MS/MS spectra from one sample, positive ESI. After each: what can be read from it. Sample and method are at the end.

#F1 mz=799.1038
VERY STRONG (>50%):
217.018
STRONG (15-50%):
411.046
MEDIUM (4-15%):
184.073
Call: No confident match or formula. RT = 16.9 min

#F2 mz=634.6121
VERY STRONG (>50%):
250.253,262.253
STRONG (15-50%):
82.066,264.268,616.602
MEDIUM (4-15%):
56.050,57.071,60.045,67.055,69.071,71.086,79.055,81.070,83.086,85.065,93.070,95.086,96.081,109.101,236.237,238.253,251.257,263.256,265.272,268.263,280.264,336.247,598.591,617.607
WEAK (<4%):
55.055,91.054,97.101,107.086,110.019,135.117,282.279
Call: C41H80NO3+; most likely C41H79NO3 as [M+H]+. No structure assigned. Confidence 0.97. RT = 16.4 min.
Peak assignments: 56.050 C3H6N+ | 57.071 C4H9+ | 60.045 C2H6NO+ | 67.055 C5H7+ | 69.071 C5H9+ | 71.086 C5H11+ | 79.055 C6H7+ | 81.070 C6H9+ | 82.066 C5H8N+ | 83.086 C6H11+ | 85.065 C5H9O+ | 93.070 C7H9+ | 95.086 C7H11+ | 96.081 C6H10N+ | 109.101 C8H13+ | 236.237 C16H30N+ | 238.253 C16H32N+ | 250.253 C17H32N+ | 280.264 C18H34NO+ | 616.602 C41H78NO2+

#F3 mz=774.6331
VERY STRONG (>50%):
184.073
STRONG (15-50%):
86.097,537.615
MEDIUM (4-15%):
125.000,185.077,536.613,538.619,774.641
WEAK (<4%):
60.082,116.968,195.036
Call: No confident match or formula. RT = 15.8 min

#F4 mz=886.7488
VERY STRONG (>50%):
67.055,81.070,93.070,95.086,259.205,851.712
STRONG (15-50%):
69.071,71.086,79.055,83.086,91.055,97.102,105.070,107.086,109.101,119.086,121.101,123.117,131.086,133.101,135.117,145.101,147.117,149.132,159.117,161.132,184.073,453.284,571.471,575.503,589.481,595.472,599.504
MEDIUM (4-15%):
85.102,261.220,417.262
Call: Best ion formula, uncertain: C55H100NO7+. RT = 16.6 min.
Peak assignments: 67.055 C5H7+ | 69.071 C5H9+ | 71.086 C5H11+ | 79.055 C6H7+ | 81.070 C6H9+ | 83.086 C6H11+ | 85.102 C6H13+ | 91.055 C7H7+ | 93.070 C7H9+ | 95.086 C7H11+ | 97.102 C7H13+ | 105.070 C8H9+ | 107.086 C8H11+ | 109.101 C8H13+ | 119.086 C9H11+ | 121.101 C9H13+ | 123.117 C9H15+ | 131.086 C10H11+ | 133.101 C10H13+ | 135.117 C10H15+ | 145.101 C11H13+ | 147.117 C11H15+ | 149.132 C11H17+ | 159.117 C12H15+ | 161.132 C12H17+ | 184.073 C9H12O4+• | 453.284 C25H41O7+ | 599.504 C39H67O4+

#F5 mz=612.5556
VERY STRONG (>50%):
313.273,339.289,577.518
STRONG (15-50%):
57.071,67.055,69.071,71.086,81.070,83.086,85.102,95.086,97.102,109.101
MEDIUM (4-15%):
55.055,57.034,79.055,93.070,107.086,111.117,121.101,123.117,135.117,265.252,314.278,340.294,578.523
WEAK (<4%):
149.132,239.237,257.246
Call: Level 3: DG 16:0_18:1 | C37H70O5 | [M+NH4]+. RT = 16.0 min.
Peak assignments: 55.055 C4H7+ | 57.034 C3H5O+ | 57.071 C4H9+ | 67.055 C5H7+ | 69.071 C5H9+ | 71.086 C5H11+ | 79.055 C6H7+ | 81.070 C6H9+ | 83.086 C6H11+ | 85.102 C6H13+ | 93.070 C7H9+ | 95.086 C7H11+ | 97.102 C7H13+ | 107.086 C8H11+ | 109.101 C8H13+ | 111.117 C8H15+ | 121.101 C9H13+ | 123.117 C9H15+ | 135.117 C10H15+

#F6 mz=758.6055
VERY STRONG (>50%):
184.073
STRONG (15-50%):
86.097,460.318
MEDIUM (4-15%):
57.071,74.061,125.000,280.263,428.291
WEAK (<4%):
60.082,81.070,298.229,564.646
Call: Composition C43H85NO7P+; not identified further. Likely class: Glycerophospholipids. Confidence 0.92. RT = 16.7 min.
Peak assignments: 57.071 C4H9+ | 74.061 C3H8NO+ | 86.097 C5H12N+ | 125.000 C2H6O4P+ | 184.073 C5H15NO4P+ | 280.263 C18H34NO+

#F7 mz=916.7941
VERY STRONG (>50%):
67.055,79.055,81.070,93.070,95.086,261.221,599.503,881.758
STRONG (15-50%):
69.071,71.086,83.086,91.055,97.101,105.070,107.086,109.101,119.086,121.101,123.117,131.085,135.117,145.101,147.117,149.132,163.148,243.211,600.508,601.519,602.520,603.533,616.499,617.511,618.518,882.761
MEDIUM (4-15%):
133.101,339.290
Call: Best ion formula, uncertain: C57H106NO7+. RT = 17.0 min.
Peak assignments: 67.055 C5H7+ | 69.071 C5H9+ | 71.086 C5H11+ | 79.055 C6H7+ | 81.070 C6H9+ | 83.086 C6H11+ | 91.055 C7H7+ | 93.070 C7H9+ | 95.086 C7H11+ | 97.101 C7H13+ | 105.070 C8H9+ | 107.086 C8H11+ | 109.101 C8H13+ | 119.086 C9H11+ | 121.101 C9H13+ | 123.117 C9H15+ | 131.085 C10H11+ | 133.101 C10H13+ | 135.117 C10H15+ | 145.101 C11H13+ | 147.117 C11H15+ | 149.132 C11H17+ | 163.148 C12H19+ | 243.211 C18H27+ | 339.290 C21H39O3+ | 601.519 C39H69O4+

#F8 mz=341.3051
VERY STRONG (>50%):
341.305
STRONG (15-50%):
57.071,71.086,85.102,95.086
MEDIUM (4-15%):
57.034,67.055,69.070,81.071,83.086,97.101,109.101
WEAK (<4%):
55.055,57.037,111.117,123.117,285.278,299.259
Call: Composition C21H41O3+; not identified further. Likely class: Glycerolipids. Confidence 1.00. RT = 16.1 min.
Peak assignments: 55.055 C4H7+ | 57.034 C3H5O+ | 57.071 C4H9+ | 67.055 C5H7+ | 69.070 C5H9+ | 71.086 C5H11+ | 81.071 C6H9+ | 83.086 C6H11+ | 85.102 C6H13+ | 95.086 C7H11+ | 97.101 C7H13+ | 109.101 C8H13+ | 111.117 C8H15+ | 123.117 C9H15+ | 299.259 C18H35O3+ | 341.305 precursor

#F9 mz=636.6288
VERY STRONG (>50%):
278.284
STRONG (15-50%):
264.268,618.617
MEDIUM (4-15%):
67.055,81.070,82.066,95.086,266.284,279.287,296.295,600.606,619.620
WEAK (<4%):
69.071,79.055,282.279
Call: [M+H]+ of Cer 41:1;O2, C41H81NO3 (rule-based lipid annotation). RT = 16.8 min.
Peak assignments: 67.055 C5H7+ | 81.070 C6H9+ | 82.066 C5H8N+ | 95.086 C7H11+ | 296.295 C19H38NO+

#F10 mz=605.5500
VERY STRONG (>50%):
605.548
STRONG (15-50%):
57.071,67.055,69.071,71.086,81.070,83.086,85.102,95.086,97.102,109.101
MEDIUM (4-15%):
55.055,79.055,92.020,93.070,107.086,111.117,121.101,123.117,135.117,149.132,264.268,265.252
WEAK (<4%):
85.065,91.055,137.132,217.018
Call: Level 4: C39H73O4+. RT = 16.5 min.
Peak assignments: 55.055 C4H7+ | 57.071 C4H9+ | 67.055 C5H7+ | 69.071 C5H9+ | 71.086 C5H11+ | 79.055 C6H7+ | 81.070 C6H9+ | 83.086 C6H11+ | 85.102 C6H13+ | 93.070 C7H9+ | 95.086 C7H11+ | 97.102 C7H13+ | 107.086 C8H11+ | 109.101 C8H13+ | 111.117 C8H15+ | 121.101 C9H13+ | 123.117 C9H15+ | 135.117 C10H15+ | 137.132 C10H17+ | 149.132 C11H17+ | 605.548 precursor

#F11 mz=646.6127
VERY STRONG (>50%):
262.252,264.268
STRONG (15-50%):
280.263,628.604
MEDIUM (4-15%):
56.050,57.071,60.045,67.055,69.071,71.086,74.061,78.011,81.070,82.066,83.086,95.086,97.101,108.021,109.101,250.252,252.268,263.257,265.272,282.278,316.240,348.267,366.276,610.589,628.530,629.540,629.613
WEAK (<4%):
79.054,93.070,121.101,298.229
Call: Lipid: Cer 42:3;O2 (C42H79NO3, [M+H]+). RT = 16.2 min.
Peak assignments: 56.050 C3H6N+ | 57.071 C4H9+ | 60.045 C2H6NO+ | 67.055 C5H7+ | 69.071 C5H9+ | 71.086 C5H11+ | 74.061 C3H8NO+ | 81.070 C6H9+ | 82.066 C5H8N+ | 83.086 C6H11+ | 95.086 C7H11+ | 97.101 C7H13+ | 108.021 C6H4O2+• | 109.101 C8H13+ | 252.268 C17H34N+ | 628.604 C42H78NO2+

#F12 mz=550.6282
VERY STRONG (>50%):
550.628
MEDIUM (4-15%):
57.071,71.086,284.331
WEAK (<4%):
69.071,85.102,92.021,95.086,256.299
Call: Composition C38H80N+; not identified further. Confidence 0.99. RT = 16.4 min.
Peak assignments: 57.071 C4H9+ | 71.086 C5H11+ | 85.102 C6H13+ | 284.331 C19H42N+ | 550.628 precursor

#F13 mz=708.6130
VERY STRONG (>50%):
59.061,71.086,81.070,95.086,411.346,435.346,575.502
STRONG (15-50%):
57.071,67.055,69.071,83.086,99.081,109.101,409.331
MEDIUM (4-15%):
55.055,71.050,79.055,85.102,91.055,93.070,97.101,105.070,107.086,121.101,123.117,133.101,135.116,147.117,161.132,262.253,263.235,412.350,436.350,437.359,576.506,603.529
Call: triacylglycerol; TG 40:2; C43H78O6; [M+NH4]+. RT = 16.7 min.
Peak assignments: 55.055 C4H7+ | 57.071 C4H9+ | 67.055 C5H7+ | 69.071 C5H9+ | 71.050 C4H7O+ | 71.086 C5H11+ | 79.055 C6H7+ | 81.070 C6H9+ | 83.086 C6H11+ | 85.102 C6H13+ | 91.055 C7H7+ | 93.070 C7H9+ | 95.086 C7H11+ | 97.101 C7H13+ | 99.081 C6H11O+ | 105.070 C8H9+ | 107.086 C8H11+ | 109.101 C8H13+ | 121.101 C9H13+ | 123.117 C9H15+ | 133.101 C10H13+ | 147.117 C11H15+ | 161.132 C12H17+ | 262.253 C18H32N+

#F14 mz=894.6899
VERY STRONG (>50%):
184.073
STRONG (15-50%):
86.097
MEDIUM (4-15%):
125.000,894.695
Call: C52H97NO8P+; most likely C52H96NO8P as [M+H]+. No structure assigned. Likely class: Glycerophospholipids. Confidence 0.99. RT = 16.4 min.
Peak assignments: 86.097 C5H12N+ | 125.000 C2H6O4P+ | 184.073 C5H15NO4P+ | 894.695 precursor

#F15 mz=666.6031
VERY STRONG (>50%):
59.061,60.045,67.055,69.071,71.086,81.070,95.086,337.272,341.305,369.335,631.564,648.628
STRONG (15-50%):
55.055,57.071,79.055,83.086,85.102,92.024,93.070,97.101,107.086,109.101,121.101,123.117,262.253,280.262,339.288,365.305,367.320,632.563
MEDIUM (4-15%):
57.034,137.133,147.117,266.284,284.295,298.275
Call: Composition C41H80NO5+; not identified further. Likely class: Glycerolipids. Confidence 0.97. RT = 16.6 min.
Peak assignments: 55.055 C4H7+ | 57.034 C3H5O+ | 57.071 C4H9+ | 67.055 C5H7+ | 69.071 C5H9+ | 71.086 C5H11+ | 79.055 C6H7+ | 81.070 C6H9+ | 83.086 C6H11+ | 85.102 C6H13+ | 93.070 C7H9+ | 95.086 C7H11+ | 97.101 C7H13+ | 107.086 C8H11+ | 109.101 C8H13+ | 121.101 C9H13+ | 123.117 C9H15+ | 137.133 C10H17+ | 147.117 C11H15+ | 262.253 C18H32N+ | 284.295 C18H38NO+ | 298.275 C18H36NO2+ | 341.305 C21H41O3+ | 365.305 C23H41O3+ | 632.563 C40H74NO4+

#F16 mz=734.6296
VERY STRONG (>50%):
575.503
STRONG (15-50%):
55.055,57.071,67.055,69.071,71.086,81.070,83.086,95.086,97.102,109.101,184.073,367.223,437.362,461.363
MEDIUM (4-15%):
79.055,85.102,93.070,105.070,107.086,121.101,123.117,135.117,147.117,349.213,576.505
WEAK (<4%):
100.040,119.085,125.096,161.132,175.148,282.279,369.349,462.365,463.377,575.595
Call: Lipid: TG 42:3 (C45H80O6, [M+NH4]+). Only the total of carbons and double bonds is known. RT = 16.9 min.
Peak assignments: 55.055 C4H7+ | 57.071 C4H9+ | 67.055 C5H7+ | 69.071 C5H9+ | 71.086 C5H11+ | 79.055 C6H7+ | 81.070 C6H9+ | 83.086 C6H11+ | 85.102 C6H13+ | 93.070 C7H9+ | 95.086 C7H11+ | 97.102 C7H13+ | 105.070 C8H9+ | 107.086 C8H11+ | 109.101 C8H13+ | 121.101 C9H13+ | 123.117 C9H15+ | 135.117 C10H15+ | 147.117 C11H15+ | 461.363 C29H49O4+

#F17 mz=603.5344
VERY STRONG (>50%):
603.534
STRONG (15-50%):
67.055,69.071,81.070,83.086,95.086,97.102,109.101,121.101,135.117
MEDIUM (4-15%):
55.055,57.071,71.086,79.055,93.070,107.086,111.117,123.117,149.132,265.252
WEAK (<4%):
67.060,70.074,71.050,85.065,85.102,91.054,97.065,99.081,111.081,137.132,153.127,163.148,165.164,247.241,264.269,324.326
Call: Composition C39H71O4+; not identified further. Likely class: Glycerolipids. Confidence 1.00. RT = 15.9 min.
Peak assignments: 55.055 C4H7+ | 57.071 C4H9+ | 67.055 C5H7+ | 69.071 C5H9+ | 71.086 C5H11+ | 79.055 C6H7+ | 81.070 C6H9+ | 83.086 C6H11+ | 85.102 C6H13+ | 93.070 C7H9+ | 95.086 C7H11+ | 97.065 C6H9O+ | 97.102 C7H13+ | 107.086 C8H11+ | 109.101 C8H13+ | 111.081 C7H11O+ | 111.117 C8H15+ | 121.101 C9H13+ | 123.117 C9H15+ | 135.117 C10H15+ | 137.132 C10H17+ | 149.132 C11H17+ | 165.164 C12H21+ | 603.534 precursor

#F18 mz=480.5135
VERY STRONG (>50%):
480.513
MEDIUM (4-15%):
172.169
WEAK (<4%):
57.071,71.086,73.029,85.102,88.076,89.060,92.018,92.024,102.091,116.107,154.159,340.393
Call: C32H66NO+; most likely C32H65NO as [M+H]+. No structure assigned. Likely class: Fatty Acyls. Confidence 0.91. RT = 16.6 min.
Ranked candidates for C32H65NO [M+H]+: CCCCCCCCCCCCCCCCCCCCCCN(C)C(=O)CCCCCCCC (in silico): 15% | none of these: 85%
Peak assignments: 57.071 C4H9+ | 71.086 C5H11+ | 85.102 C6H13+ | 88.076 C4H10NO+ | 102.091 C5H12NO+ | 116.107 C6H14NO+ | 154.159 C10H20N+ | 172.169 C10H22NO+ | 480.513 precursor

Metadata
Source: Homo sapiens
Mass spectrometer: Q-Exactive MS
Study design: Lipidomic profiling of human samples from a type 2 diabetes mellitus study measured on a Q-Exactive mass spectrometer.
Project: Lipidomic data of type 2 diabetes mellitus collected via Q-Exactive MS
